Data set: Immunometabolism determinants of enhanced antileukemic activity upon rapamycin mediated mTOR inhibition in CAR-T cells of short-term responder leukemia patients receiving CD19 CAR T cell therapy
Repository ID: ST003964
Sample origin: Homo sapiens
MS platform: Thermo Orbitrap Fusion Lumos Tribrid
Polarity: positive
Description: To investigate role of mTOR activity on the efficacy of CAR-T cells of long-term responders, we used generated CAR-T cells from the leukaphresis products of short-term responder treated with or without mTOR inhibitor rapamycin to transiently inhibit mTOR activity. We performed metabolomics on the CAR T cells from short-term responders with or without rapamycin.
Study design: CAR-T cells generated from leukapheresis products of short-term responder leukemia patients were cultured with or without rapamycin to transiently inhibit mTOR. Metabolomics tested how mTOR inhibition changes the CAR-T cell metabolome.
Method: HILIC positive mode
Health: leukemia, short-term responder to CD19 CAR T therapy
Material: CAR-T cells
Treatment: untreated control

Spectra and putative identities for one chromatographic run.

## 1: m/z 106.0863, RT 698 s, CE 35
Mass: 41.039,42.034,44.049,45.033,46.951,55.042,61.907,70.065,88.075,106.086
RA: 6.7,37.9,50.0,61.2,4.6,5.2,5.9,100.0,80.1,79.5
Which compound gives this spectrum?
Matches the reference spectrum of Diethanolamine. Formula C4H11NO2, ion [M+H]+, structure C(CO)NCCO.
Peak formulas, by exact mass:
41.039 C3H5+ (CH7NO2 lost)
42.034 C2H4N+ (C2H8O2 lost)
44.049 C2H6N+ (C2H6O2 lost)
45.033 C2H5O+ (C2H7NO lost)
70.065 C4H8N+ (2 H2O lost)
88.075 C4H10NO+ (H2O lost)
106.086 precursor

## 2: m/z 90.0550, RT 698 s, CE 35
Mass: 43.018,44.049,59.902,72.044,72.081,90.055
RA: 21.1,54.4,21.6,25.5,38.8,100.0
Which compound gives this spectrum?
Likely formula C3H7NO2 ([M+H]+, ion C3H8NO2+).
Candidates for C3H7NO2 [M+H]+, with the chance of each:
beta-Alanine, NCCC(=O)O (13%)
Alanine, CC(N)C(=O)O (7%)
2-hydroxy-N-methylacetamide, CNC(=O)CO (4%)
Sarcosine, CNCC(=O)O (4%)
not listed (72%)
Peak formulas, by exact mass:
43.018 C2H3O+ (CH5NO lost)
44.049 C2H6N+ (CH2O2 lost)
72.044 C3H6NO+ (H2O lost)
90.055 precursor

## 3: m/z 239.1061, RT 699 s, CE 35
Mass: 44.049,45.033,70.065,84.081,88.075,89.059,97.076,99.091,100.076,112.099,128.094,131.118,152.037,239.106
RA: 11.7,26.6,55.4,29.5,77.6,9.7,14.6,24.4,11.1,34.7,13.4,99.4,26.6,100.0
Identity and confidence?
Level 2: 4-(2-Hydroxyethyl)-1-piperazineethanesulfonic acid | C8H18N2O4S | [M+H]+ | O=S(=O)(O)CCN1CCN(CCO)CC1 Stereochemistry is not determined.
Peak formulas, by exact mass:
44.049 C2H6N+ (C6H13NO4S lost)
45.033 C2H5O+ (C6H14N2O3S lost)
70.065 C4H8N+ (C4H11NO4S lost)
84.081 C5H10N+ (C3H9NO4S lost)
88.075 C4H10NO+ (C4H9NO3S lost)
97.076 C5H9N2+ (C3H10O4S lost)
99.091 C5H11N2+ (C3H8O4S lost)
100.076 C5H10NO+ (C3H9NO3S lost)
131.118 C6H15N2O+ (piece *N1CCN(CCO)CC1)
152.037 C4H10NO3S+ (C4H9NO lost)
239.106 precursor

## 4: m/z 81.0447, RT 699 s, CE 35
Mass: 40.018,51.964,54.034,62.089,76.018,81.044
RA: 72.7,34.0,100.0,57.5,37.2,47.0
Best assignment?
Ion formula C4H5N2+; adduct and structure open.
Peak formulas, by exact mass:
40.018 C2H2N+ (C2H3N lost)
54.034 C3H4N+ (HCN lost)
81.044 precursor

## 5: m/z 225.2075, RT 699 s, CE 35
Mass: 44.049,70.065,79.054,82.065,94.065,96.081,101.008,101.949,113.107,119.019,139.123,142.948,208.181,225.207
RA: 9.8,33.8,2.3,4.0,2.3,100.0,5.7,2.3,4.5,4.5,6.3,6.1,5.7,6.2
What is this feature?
Likely formula C12H24N4 ([M+H]+, ion C12H25N4+).
Candidates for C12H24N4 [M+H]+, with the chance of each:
CC1CC2NC(C)NC3NC(C)CC(N1)C23 (19%)
5,12-dimethyl-1,4,8,11-tetrazacyclotetradeca-4,11-diene, CC1=NCCNCCC(C)=NCCNCC1 (8%)
CC1CC2NC(C)CC3NC(C)CC(N1)N32 (7%)
not listed (66%)
Peak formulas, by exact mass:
44.049 C2H6N+ (C10H19N3 lost)
70.065 C4H8N+ (C8H17N3 lost)
96.081 C6H10N+ (C6H15N3 lost)
113.107 C6H13N2+ (C6H12N2 lost)
139.123 C8H15N2+ (C4H10N2 lost)
208.181 C12H22N3+ (NH3 lost)
225.207 precursor
